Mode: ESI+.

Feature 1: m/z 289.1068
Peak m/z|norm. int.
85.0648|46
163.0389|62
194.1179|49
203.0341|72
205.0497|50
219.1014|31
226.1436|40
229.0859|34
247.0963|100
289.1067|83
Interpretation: Precursor ion composition C16H17O5+; no structure assigned. tR 3.1 min.
Annotated peaks: 289.1067: precursor; 247.0963: C14H15O4+ (loss of C2H2O); 229.0859: C14H13O3+ (loss of C2H4O2); 219.1014: C13H15O3+ (loss of C3H2O2); 205.0497: C11H9O4+ (loss of C5H8O); 203.0341: C11H7O4+ (loss of C5H10O); 163.0389: C9H7O3+ (loss of C7H10O2); 85.0648: C5H9O+

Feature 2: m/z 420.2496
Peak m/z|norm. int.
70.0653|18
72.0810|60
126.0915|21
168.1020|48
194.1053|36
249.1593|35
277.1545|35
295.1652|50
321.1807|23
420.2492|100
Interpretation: Composition C22H34N3O5+; not identified further. Estimated probability 0.98. tR 3.1 min.
Annotated peaks: 420.2492: precursor; 321.1807: C17H25N2O4+ (loss of C5H9NO); 295.1652: C15H23N2O4+ (loss of C7H11NO); 277.1545: C15H21N2O3+ (loss of C7H13NO2); 249.1593: C14H21N2O2+ (loss of C8H13NO3); 194.1053: C10H14N2O2+•; 168.1020: C9H14NO2+; 126.0915: C7H12NO+; 72.0810: C4H10N+; 70.0653: C4H8N+

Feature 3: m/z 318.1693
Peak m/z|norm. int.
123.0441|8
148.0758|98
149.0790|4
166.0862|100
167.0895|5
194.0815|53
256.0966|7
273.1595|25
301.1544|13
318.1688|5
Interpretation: Composition C18H24NO4+; not identified further. Estimated probability 0.98. tR 3.2 min.
Annotated peaks: 318.1688: precursor; 256.0966: C15H14NO3+ (loss of C3H10O); 194.0815: C10H12NO3+ (loss of C8H12O); 166.0862: C9H12NO2+ (loss of C9H12O2); 148.0758: C9H10NO+ (loss of C9H14O3); 123.0441: C7H7O2+ (loss of C11H17NO2)

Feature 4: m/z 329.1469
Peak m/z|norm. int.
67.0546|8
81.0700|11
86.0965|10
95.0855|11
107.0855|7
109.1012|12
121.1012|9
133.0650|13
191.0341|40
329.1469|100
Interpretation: Composition C16H22N2NaO4+; not identified further. Another ion of the same compound would help confirm this. Estimated probability 0.96. tR 3.2 min.
Annotated peaks: 329.1469: precursor; 191.0341: C10H7O4+ (loss of C6H15N2Na); 133.0650: C9H9O+ (loss of C7H13N2NaO3); 121.1012: C9H13+; 109.1012: C8H13+; 107.0855: C8H11+; 95.0855: C7H11+; 86.0965: C5H12N+; 81.0700: C6H9+; 67.0546: C5H7+

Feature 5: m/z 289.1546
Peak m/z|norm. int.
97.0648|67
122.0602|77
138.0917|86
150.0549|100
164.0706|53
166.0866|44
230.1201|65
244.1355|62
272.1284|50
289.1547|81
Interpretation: Ion formula probably C16H21N2O3+. Estimated probability 0.55. tR 3.2 min.
Annotated peaks: 289.1547: precursor; 272.1284: C16H18NO3+ (loss of NH3); 166.0866: C9H12NO2+ (loss of C7H9NO); 164.0706: C9H10NO2+ (loss of C7H11NO); 150.0549: C8H8NO2+ (loss of C8H13NO); 138.0917: C8H12NO+ (loss of C8H9NO2); 122.0602: C7H8NO+ (loss of C9H13NO2); 97.0648: C6H9O+ (loss of C10H12N2O2)

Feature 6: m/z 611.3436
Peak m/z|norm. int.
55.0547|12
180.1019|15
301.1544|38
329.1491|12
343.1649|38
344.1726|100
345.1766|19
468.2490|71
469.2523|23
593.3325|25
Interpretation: C33H47N4O7+; most likely C33H46N4O7 as [M+H]+. No structure assigned. Class: Tetrapyrroles and derivatives. Estimated probability 0.97. tR 3.3 min.
Annotated peaks: 593.3325: C33H45N4O6+ (loss of H2O); 468.2490: C26H34N3O5+ (loss of C7H13NO2); 344.1726: C19H24N2O4+•; 343.1649: C19H23N2O4+; 329.1491: C18H21N2O4+; 301.1544: C17H21N2O3+; 180.1019: C10H14NO2+; 55.0547: C4H7+

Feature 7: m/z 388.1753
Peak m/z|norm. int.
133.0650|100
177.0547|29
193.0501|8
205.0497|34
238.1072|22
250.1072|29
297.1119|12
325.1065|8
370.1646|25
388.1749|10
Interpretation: Ion formula probably C21H26NO6+. Estimated probability 0.79. tR 3.3 min.
Annotated peaks: 388.1749: precursor; 370.1646: C21H24NO5+ (loss of H2O); 325.1065: C19H17O5+ (loss of C2H9NO); 297.1119: C18H17O4+ (loss of C3H9NO2); 250.1072: C13H16NO4+ (loss of C8H10O2); 238.1072: C12H16NO4+ (loss of C9H10O2); 205.0497: C11H9O4+ (loss of C10H17NO2); 193.0501: C10H9O4+ (loss of C11H17NO2); 177.0547: C10H9O3+; 133.0650: C9H9O+

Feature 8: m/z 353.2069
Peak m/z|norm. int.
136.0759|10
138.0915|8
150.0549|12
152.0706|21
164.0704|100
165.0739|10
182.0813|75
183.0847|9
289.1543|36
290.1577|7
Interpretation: Ion formula probably C18H29N2O5+. Another ion of the same compound would help confirm this. Estimated probability 0.78. tR 3.3 min.
Annotated peaks: 289.1543: C16H21N2O3+ (loss of C2H8O2); 182.0813: C9H12NO3+ (loss of C9H17NO2); 164.0704: C9H10NO2+ (loss of C9H19NO3); 152.0706: C8H10NO2+; 150.0549: C8H8NO2+; 138.0915: C8H12NO+; 136.0759: C8H10NO+

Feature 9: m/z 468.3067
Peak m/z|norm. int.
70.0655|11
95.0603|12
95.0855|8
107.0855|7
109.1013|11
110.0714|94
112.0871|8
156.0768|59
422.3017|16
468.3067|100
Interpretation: C24H42N3O6+; most likely C24H41N3O6 as [M+H]+. No structure assigned. Estimated probability 0.92. tR 3.3 min.
Annotated peaks: 468.3067: precursor; 422.3017: C23H40N3O4+ (loss of CH2O2); 156.0768: C6H10N3O2+; 112.0871: C5H10N3+; 110.0714: C5H8N3+; 109.1013: C8H13+; 107.0855: C8H11+; 95.0855: C7H11+; 95.0603: C5H7N2+; 70.0655: C4H8N+

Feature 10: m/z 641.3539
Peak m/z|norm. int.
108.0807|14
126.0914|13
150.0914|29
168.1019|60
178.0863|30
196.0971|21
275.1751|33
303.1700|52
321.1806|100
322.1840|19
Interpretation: Composition C34H49N4O8+; not identified further. Another ion of the same compound would help confirm this. Estimated probability 0.95. tR 3.3 min.
Annotated peaks: 321.1806: C17H25N2O4+; 303.1700: C17H23N2O3+; 275.1751: C16H23N2O2+; 196.0971: C10H14NO3+; 178.0863: C10H12NO2+; 168.1019: C9H14NO2+; 150.0914: C9H12NO+; 126.0914: C7H12NO+; 108.0807: C7H10N+

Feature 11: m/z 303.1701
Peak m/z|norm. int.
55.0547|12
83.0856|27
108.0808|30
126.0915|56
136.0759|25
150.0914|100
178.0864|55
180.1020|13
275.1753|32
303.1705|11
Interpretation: Composition C17H23N2O3+; not identified further. Estimated probability 0.99. May be an in-source fragment of scan 10. tR 3.3 min.
Annotated peaks: 303.1705: precursor; 275.1753: C16H23N2O2+ (loss of CO); 180.1020: C10H14NO2+ (loss of C7H9NO); 178.0864: C10H12NO2+ (loss of C7H11NO); 150.0914: C9H12NO+ (loss of C8H11NO2); 136.0759: C8H10NO+ (loss of C9H13NO2); 126.0915: C7H12NO+ (loss of C10H11NO2); 108.0808: C7H10N+ (loss of C10H13NO3); 83.0856: C6H11+; 55.0547: C4H7+

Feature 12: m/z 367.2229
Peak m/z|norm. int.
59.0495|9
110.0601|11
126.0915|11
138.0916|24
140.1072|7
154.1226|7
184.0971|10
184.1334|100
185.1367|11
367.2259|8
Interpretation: Precursor ion composition C19H31N2O5+; no structure assigned. tR 3.3 min.
Annotated peaks: 367.2259: precursor; 184.1334: C10H18NO2+ (loss of C9H13NO3); 184.0971: C9H14NO3+ (loss of C10H17NO2); 154.1226: C9H16NO+; 140.1072: C8H14NO+; 138.0916: C8H12NO+; 126.0915: C7H12NO+; 110.0601: C6H8NO+; 59.0495: C3H7O+

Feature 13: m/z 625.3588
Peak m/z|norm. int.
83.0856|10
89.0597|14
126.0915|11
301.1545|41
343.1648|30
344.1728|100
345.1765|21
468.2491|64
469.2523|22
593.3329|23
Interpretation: C34H49N4O7+; most likely C34H48N4O7 as [M+H]+. No structure assigned. Class: Tetrapyrroles and derivatives. Estimated probability 0.96. tR 3.4 min.
Annotated peaks: 593.3329: C33H45N4O6+ (loss of CH4O); 468.2491: C26H34N3O5+ (loss of C8H15NO2); 344.1728: C19H24N2O4+•; 343.1648: C19H23N2O4+; 301.1545: C17H21N2O3+; 126.0915: C7H12NO+; 83.0856: C6H11+

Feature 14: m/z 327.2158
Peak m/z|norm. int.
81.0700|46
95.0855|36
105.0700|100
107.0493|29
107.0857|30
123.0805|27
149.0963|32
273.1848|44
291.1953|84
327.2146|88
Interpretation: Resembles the [M+H-2H2O]+ spectrum of FA 18:2;O3 (m/z 293.2111); the precursor differs by +H2O2. (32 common, 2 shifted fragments) That gives C18H31O5+. The link is tentative. tR 3.4 min.
Annotated peaks: 327.2146: precursor; 291.1953: C18H27O3+ (loss of 2 H2O); 273.1848: C18H25O2+ (loss of 3 H2O); 149.0963: C10H13O+ (loss of C8H18O4); 123.0805: C8H11O+; 107.0857: C8H11+; 107.0493: C7H7O+; 105.0700: C8H9+; 95.0855: C7H11+; 81.0700: C6H9+

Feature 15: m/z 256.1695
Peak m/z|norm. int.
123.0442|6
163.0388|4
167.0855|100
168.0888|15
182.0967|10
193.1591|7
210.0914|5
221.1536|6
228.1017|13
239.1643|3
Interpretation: Composition C17H22NO+; not identified further. Estimated probability 0.99. tR 3.4 min.
Annotated peaks: 182.0967: C13H12N+ (loss of C4H10O); 167.0855: C13H11+ (loss of C4H11NO)

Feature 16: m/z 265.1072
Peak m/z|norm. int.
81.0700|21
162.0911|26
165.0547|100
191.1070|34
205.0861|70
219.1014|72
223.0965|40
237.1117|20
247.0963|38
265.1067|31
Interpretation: Formula only (level 4): ion C14H17O5+; adduct uncertain. tR 3.6 min.
Annotated peaks: 265.1067: precursor; 247.0963: C14H15O4+ (loss of H2O); 237.1117: C13H17O4+ (loss of CO); 223.0965: C12H15O4+ (loss of C2H2O); 219.1014: C13H15O3+ (loss of CH2O2); 205.0861: C12H13O3+ (loss of C2H4O2); 191.1070: C12H15O2+ (loss of C2H2O3); 165.0547: C9H9O3+ (loss of C5H8O2); 81.0700: C6H9+ (loss of C8H8O5)

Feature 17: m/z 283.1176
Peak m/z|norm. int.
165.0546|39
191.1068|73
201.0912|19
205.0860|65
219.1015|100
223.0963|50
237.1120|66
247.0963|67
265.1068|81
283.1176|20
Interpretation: C14H19O6+; most likely C14H18O6 as [M+H]+. No structure assigned. Estimated probability 0.95. tR 3.6 min.
Annotated peaks: 283.1176: precursor; 265.1068: C14H17O5+ (loss of H2O); 247.0963: C14H15O4+ (loss of 2 H2O); 237.1120: C13H17O4+ (loss of CH2O2); 223.0963: C12H15O4+ (loss of C2H4O2); 219.1015: C13H15O3+ (loss of CH2O2 + H2O); 205.0860: C12H13O3+ (loss of C2H6O3); 201.0912: C13H13O2+ (loss of CH6O4); 191.1068: C12H15O2+ (loss of C2H4O4); 165.0546: C9H9O3+ (loss of C5H10O3)

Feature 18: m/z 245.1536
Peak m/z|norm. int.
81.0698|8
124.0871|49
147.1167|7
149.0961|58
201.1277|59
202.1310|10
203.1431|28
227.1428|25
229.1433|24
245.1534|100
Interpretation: Composition C16H21O2+; not identified further. Estimated probability 1.00. tR 3.6 min.
Annotated peaks: 245.1534: precursor; 227.1428: C16H19O+ (loss of H2O); 203.1431: C14H19O+ (loss of C2H2O); 201.1277: C14H17O+ (loss of C2H4O); 149.0961: C10H13O+ (loss of C6H8O); 147.1167: C11H15+ (loss of C5H6O2); 81.0698: C6H9+ (loss of C10H12O2)

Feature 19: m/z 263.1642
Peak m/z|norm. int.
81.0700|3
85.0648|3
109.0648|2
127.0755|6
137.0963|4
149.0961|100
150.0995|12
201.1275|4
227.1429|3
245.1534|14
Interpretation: C16H23O3+; most likely C16H22O3 as [M+H]+. No structure assigned. Estimated probability 0.98. tR 3.6 min.
Ranked candidates for C16H22O3 [M+H]+: Cc1cc(C)c2c(c1C)OC(C)(CCC(=O)O)CC2 (in silico) 0.16; CC(=CCc1c(O)cc(C)c(C)c1C)CCC(=O)O 0.06; none of these 0.78
Annotated peaks: 245.1534: C16H21O2+ (loss of H2O); 149.0961: C10H13O+ (loss of C6H10O2); 137.0963: C9H13O+ (loss of C7H10O2); 127.0755: C7H11O2+ (loss of C9H12O)

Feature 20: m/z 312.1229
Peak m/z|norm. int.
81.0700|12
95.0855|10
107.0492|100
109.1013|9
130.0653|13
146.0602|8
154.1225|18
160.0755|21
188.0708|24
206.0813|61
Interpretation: Composition C18H18NO4+; not identified further. Estimated probability 0.97. tR 3.7 min.
Annotated peaks: 206.0813: C11H12NO3+ (loss of C7H6O); 188.0708: C11H10NO2+ (loss of C7H8O2); 160.0755: C10H10NO+ (loss of C8H8O3); 146.0602: C9H8NO+ (loss of C9H10O3); 130.0653: C9H8N+ (loss of C9H10O4); 109.1013: C8H13+; 107.0492: C7H7O+; 95.0855: C7H11+; 81.0700: C6H9+

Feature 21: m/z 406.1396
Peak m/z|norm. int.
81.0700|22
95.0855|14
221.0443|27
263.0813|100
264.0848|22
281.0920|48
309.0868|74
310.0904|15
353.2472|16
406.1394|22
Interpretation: C22H20N3O5+; most likely C22H19N3O5 as [M+H]+. No structure assigned. Estimated probability 0.92. tR 3.7 min.
Ranked candidates for C22H19N3O5 [M+H]+: O=C(O)C1CCCN1C(=O)c1cc2c([nH]c3ccccc32)c(-c2ccc(CO)o2)n1 (in silico) 0.16; O=C(O)C1CCCN1C(=O)c1cccc(Nc2c(Nc3ccccc3)c(=O)c2=O)c1 0.04; none of these 0.80
Annotated peaks: 406.1394: precursor; 309.0868: C17H13N2O4+ (loss of C5H7NO); 281.0920: C16H13N2O3+ (loss of C6H7NO2); 263.0813: C16H11N2O2+ (loss of C6H9NO3); 221.0443: C11H9O5+ (loss of C11H11N3); 95.0855: C7H11+; 81.0700: C6H9+

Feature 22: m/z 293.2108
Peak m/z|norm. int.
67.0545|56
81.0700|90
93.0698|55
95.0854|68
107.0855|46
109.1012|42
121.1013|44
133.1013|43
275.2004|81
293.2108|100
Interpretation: Composition C18H29O3+; not identified further. Class: Fatty Acyls. Estimated probability 1.00. tR 3.8 min.
Annotated peaks: 293.2108: precursor; 275.2004: C18H27O2+ (loss of H2O); 133.1013: C10H13+ (loss of C8H16O3); 121.1013: C9H13+ (loss of C9H16O3); 109.1012: C8H13+ (loss of C10H16O3); 107.0855: C8H11+ (loss of C10H18O3); 95.0854: C7H11+ (loss of C11H18O3); 93.0698: C7H9+; 81.0700: C6H9+; 67.0545: C5H7+

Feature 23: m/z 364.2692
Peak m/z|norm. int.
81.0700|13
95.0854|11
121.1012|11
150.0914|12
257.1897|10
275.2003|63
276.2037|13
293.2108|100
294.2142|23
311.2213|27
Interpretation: C18H38NO6+; most likely C18H34O6 as [M+NH4]+. No structure assigned. Class: Fatty Acyls. Estimated probability 0.97. tR 3.8 min.
Ranked candidates for C18H34O6 [M+NH4]+: Phloionic acid, O=C(O)CCCCCCCC(O)C(O)CCCCCCCC(=O)O 0.46; none of these 0.54
Annotated peaks: 311.2213: C18H31O4+ (loss of 2 H2O + NH3); 293.2108: C18H29O3+ (loss of H9NO3); 275.2003: C18H27O2+ (loss of H11NO4); 150.0914: C9H12NO+; 121.1012: C9H13+; 95.0854: C7H11+; 81.0700: C6H9+

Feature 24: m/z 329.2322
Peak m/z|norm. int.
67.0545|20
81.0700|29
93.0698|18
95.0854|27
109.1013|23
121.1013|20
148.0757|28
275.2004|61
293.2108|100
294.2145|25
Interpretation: Composition C18H33O5+; not identified further. Class: Fatty Acyls. Estimated probability 1.00. tR 3.8 min.
Annotated peaks: 293.2108: C18H29O3+ (loss of 2 H2O); 275.2004: C18H27O2+ (loss of 3 H2O); 121.1013: C9H13+; 109.1013: C8H13+; 95.0854: C7H11+; 93.0698: C7H9+; 81.0700: C6H9+; 67.0545: C5H7+

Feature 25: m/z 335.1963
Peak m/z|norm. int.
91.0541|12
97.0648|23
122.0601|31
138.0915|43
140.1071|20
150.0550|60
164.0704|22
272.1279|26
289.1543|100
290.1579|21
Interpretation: Best formula C18H26N2O4 as [M+H]+; not identified further. tR 3.8 min.
Annotated peaks: 289.1543: C16H21N2O3+ (loss of C2H6O); 272.1279: C16H18NO3+ (loss of C2H9NO); 164.0704: C9H10NO2+ (loss of C9H17NO2); 150.0550: C8H8NO2+ (loss of C10H19NO2); 140.1071: C8H14NO+ (loss of C10H13NO3); 138.0915: C8H12NO+ (loss of C10H15NO3); 122.0601: C7H8NO+; 97.0648: C6H9O+; 91.0541: C7H7+

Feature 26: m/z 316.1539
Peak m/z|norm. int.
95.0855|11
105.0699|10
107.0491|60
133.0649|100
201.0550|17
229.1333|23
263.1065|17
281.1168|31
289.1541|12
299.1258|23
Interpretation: C18H18O4, [M+NH4]+: Enterolactone or an isomer (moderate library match). O=C1OCC(Cc2cccc(O)c2)C1Cc1cccc(O)c1. Belongs to Lignans, neolignans and related compounds / Furanoid lignans. tR 3.8 min.
Annotated peaks: 281.1168: C18H17O3+ (loss of H2O + NH3); 263.1065: C18H15O2+ (loss of 2 H2O + NH3); 133.0649: C9H9O+ (loss of C9H13NO3); 107.0491: C7H7O+; 105.0699: C8H9+

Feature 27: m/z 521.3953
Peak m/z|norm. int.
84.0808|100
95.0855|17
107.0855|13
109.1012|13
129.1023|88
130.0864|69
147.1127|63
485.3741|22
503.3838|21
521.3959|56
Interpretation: C30H53N2O5+; most likely C30H52N2O5 as [M+H]+. No structure assigned. Class: Steroids and steroid derivatives. Estimated probability 0.96. tR 3.8 min.
Annotated peaks: 521.3959: precursor; 503.3838: C30H51N2O4+ (loss of H2O); 485.3741: C30H49N2O3+ (loss of 2 H2O); 147.1127: C6H15N2O2+; 130.0864: C6H12NO2+; 129.1023: C6H13N2O+; 109.1012: C8H13+; 107.0855: C8H11+; 95.0855: C7H11+; 84.0808: C5H10N+

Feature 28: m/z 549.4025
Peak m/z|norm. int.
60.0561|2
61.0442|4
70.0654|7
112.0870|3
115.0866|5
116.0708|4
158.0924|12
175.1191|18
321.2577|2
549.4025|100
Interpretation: C30H52N4O5, [M+H]+: Arg-DCA or an isomer (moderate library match). C(CCN=C(N)N)C(NC(=O)CCC(C)C1CCC2C3CCC4CC(O)CCC4(C)C3CC(O)C12C)C(=O)O. tR 3.9 min.
Annotated peaks: 549.4025: precursor; 175.1191: C6H15N4O2+; 158.0924: C6H12N3O2+; 116.0708: C5H10NO2+; 115.0866: C5H11N2O+; 112.0870: C5H10N3+; 70.0654: C4H8N+

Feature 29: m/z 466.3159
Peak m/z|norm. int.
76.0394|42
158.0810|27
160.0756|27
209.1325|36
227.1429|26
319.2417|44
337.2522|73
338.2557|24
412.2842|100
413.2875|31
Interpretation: [M+H]+, C26H43NO6, CC(CCC(=O)NCC(=O)O)C1CCC2C3C(O)CC4CC(O)CCC4(C)C3CC(O)C12C, glycocholic acid [level 2]. (Lipids and lipid-like molecules / Steroids and steroid derivatives). tR 3.9 min.
Annotated peaks: 412.2842: C26H38NO3+ (loss of 3 H2O); 337.2522: C24H33O+ (loss of C2H11NO5); 319.2417: C24H31+ (loss of C2H13NO6); 227.1429: C16H19O+; 209.1325: C16H17+; 158.0810: C7H12NO3+; 76.0394: C2H6NO2+

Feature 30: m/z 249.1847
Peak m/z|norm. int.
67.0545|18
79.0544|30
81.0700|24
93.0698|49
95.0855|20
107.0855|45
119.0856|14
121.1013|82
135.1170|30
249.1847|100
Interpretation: Composition C16H25O2+; not identified further. Estimated probability 1.00. tR 3.9 min.
Annotated peaks: 249.1847: precursor; 135.1170: C10H15+ (loss of C6H10O2); 121.1013: C9H13+ (loss of C7H12O2); 119.0856: C9H11+ (loss of C7H14O2); 107.0855: C8H11+ (loss of C8H14O2); 95.0855: C7H11+ (loss of C9H14O2); 93.0698: C7H9+ (loss of C9H16O2); 81.0700: C6H9+ (loss of C10H16O2); 79.0544: C6H7+ (loss of C10H18O2); 67.0545: C5H7+ (loss of C11H18O2)

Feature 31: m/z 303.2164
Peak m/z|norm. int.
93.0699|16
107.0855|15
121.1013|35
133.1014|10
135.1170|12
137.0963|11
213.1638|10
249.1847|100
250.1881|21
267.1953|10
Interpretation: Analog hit: 13,14-dihydro Prostaglandin F1-alpha | CCCCCC(O)CCC1C(O)CC(O)C1CCCCCCC(=O)O | [M+H]+ | delta -56.0626 | -C4H8. 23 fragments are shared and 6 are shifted. Ion C16H31O5+, neutral C16H30O5. The link is tentative. tR 3.9 min.
Annotated peaks: 267.1953: C16H27O3+ (loss of 2 H2O); 249.1847: C16H25O2+ (loss of 3 H2O); 213.1638: C16H21+ (loss of H10O5); 135.1170: C10H15+ (loss of C6H16O5); 133.1014: C10H13+ (loss of C6H18O5); 121.1013: C9H13+ (loss of C7H18O5); 107.0855: C8H11+ (loss of C8H20O5); 93.0699: C7H9+

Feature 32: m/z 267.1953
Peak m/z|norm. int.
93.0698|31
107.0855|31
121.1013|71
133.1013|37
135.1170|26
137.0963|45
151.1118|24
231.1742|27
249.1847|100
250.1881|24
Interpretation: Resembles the [M+H-2H2O]+ spectrum of FA 18:2;O3 (m/z 293.2111); the precursor differs by -C2H2. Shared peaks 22, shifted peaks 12. Ion formula C16H27O3+. The link is tentative. tR 3.9 min.
Annotated peaks: 249.1847: C16H25O2+ (loss of H2O); 231.1742: C16H23O+ (loss of 2 H2O); 151.1118: C10H15O+ (loss of C6H12O2); 137.0963: C9H13O+ (loss of C7H14O2); 135.1170: C10H15+ (loss of C6H12O3); 133.1013: C10H13+ (loss of C6H14O3); 121.1013: C9H13+ (loss of C7H14O3); 107.0855: C8H11+ (loss of C8H16O3); 93.0698: C7H9+ (loss of C9H18O3)

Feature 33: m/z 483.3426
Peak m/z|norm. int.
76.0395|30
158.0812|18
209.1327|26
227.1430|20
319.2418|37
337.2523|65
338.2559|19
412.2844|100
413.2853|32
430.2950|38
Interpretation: [M+NH4]+ of C26H43NO6. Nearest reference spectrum glycocholic acid, CC(CCC(=O)NCC(=O)O)C1CCC2C3C(O)CC4CC(O)CCC4(C)C3CC(O)C12C; the fit is partial, so an isomer is as likely. Compound class: Lipids and lipid-like molecules > Steroids and steroid derivatives. tR 3.9 min.
Annotated peaks: 430.2950: C26H40NO4+ (loss of 2 H2O + NH3); 412.2844: C26H38NO3+ (loss of H9NO3); 337.2523: C24H33O+ (loss of C2H14N2O5); 319.2418: C24H31+ (loss of C2H16N2O6); 227.1430: C16H19O+; 209.1327: C16H17+; 158.0812: C7H12NO3+; 76.0395: C2H6NO2+

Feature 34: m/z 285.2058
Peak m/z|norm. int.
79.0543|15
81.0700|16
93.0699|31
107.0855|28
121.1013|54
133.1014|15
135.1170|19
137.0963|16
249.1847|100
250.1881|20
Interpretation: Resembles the [M+H-H2O]+ spectrum of FA 18:2;O3 (m/z 311.2217); the precursor differs by -C2H2. 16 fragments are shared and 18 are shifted. Ion formula C16H29O4+. The scaffold is a hypothesis. tR 3.9 min.
Annotated peaks: 249.1847: C16H25O2+ (loss of 2 H2O); 137.0963: C9H13O+ (loss of C7H16O3); 135.1170: C10H15+ (loss of C6H14O4); 133.1014: C10H13+ (loss of C6H16O4); 121.1013: C9H13+ (loss of C7H16O4); 107.0855: C8H11+ (loss of C8H18O4); 93.0699: C7H9+ (loss of C9H20O4); 81.0700: C6H9+; 79.0543: C6H7+

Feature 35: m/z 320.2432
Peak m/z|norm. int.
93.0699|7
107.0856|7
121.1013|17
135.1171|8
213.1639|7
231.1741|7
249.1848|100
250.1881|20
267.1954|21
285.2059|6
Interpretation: C16H34NO5+; most likely C16H30O5 as [M+NH4]+. No structure assigned. Estimated probability 0.99. tR 3.9 min.
Annotated peaks: 285.2059: C16H29O4+ (loss of H2O + NH3); 267.1954: C16H27O3+ (loss of 2 H2O + NH3); 249.1848: C16H25O2+ (loss of H9NO3); 231.1741: C16H23O+ (loss of H11NO4); 135.1171: C10H15+ (loss of C6H19NO5); 121.1013: C9H13+ (loss of C7H21NO5); 107.0856: C8H11+; 93.0699: C7H9+

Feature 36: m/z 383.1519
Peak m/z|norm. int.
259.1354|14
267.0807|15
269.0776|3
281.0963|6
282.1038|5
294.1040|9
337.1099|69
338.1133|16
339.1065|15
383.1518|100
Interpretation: C22H24ClN2O2+; most likely C22H23ClN2O2 as [M+H]+. No structure assigned. Class: Benzazepines. Estimated probability 1.00. tR 4.0 min.
Annotated peaks: 383.1518: precursor; 337.1099: C20H18ClN2O+ (loss of C2H6O); 294.1040: C19H17ClN+ (loss of C3H7NO2); 282.1038: C18H17ClN+ (loss of C4H7NO2); 267.0807: C17H14ClN+•; 259.1354: C19H17N+•

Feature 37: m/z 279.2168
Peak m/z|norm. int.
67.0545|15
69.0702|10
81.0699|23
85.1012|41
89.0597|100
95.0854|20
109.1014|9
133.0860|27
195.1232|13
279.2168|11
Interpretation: C14H31O5+; most likely C14H30O5 as [M+H]+. No structure assigned. Class: Organooxygen compounds. Estimated probability 0.90. tR 4.0 min.
Ranked candidates for C14H30O5 [M+H]+: 2-[2-[2-(2-hexoxyethoxy)ethoxy]ethoxy]ethanol, CCCCCCOCCOCCOCCOCCO (in silico) 0.12; 2-[2-[2-[2-(4-methylpentoxy)ethoxy]ethoxy]ethoxy]ethanol, CC(C)CCCOCCOCCOCCOCCO 0.10; 2-[2-[2-[2-(3-methylpentoxy)ethoxy]ethoxy]ethoxy]ethanol, CCC(C)CCOCCOCCOCCOCCO 0.05; none of these 0.73
Annotated peaks: 279.2168: precursor; 195.1232: C8H19O5+ (loss of C6H12); 133.0860: C6H13O3+ (loss of C8H18O2); 109.1014: C8H13+ (loss of C6H18O5); 95.0854: C7H11+ (loss of C7H20O5); 89.0597: C4H9O2+ (loss of C10H22O3); 85.1012: C6H13+ (loss of C8H18O5); 81.0699: C6H9+ (loss of C8H22O5); 69.0702: C5H9+; 67.0545: C5H7+

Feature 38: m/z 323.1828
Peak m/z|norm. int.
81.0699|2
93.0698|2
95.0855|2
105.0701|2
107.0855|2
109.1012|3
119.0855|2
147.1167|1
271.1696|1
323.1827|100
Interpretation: C16H28NaO5+; most likely C16H28O5 as [M+Na]+. No structure assigned. Another ion of the same compound would help confirm this. Estimated probability 0.93. tR 4.1 min.
Annotated peaks: 323.1827: precursor; 147.1167: C11H15+ (loss of C5H13NaO5); 119.0855: C9H11+; 109.1012: C8H13+; 107.0855: C8H11+; 105.0701: C8H9+; 95.0855: C7H11+; 93.0698: C7H9+; 81.0699: C6H9+

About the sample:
Organism: Homo sapiens
Acquired on: Q Exactive
Study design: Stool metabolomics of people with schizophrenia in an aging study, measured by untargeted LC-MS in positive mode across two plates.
Clinical group: schizophrenia
Method: positive mode, Q Exactive
Material: stool
Data set: Schizophrenia and aging study
MassIVE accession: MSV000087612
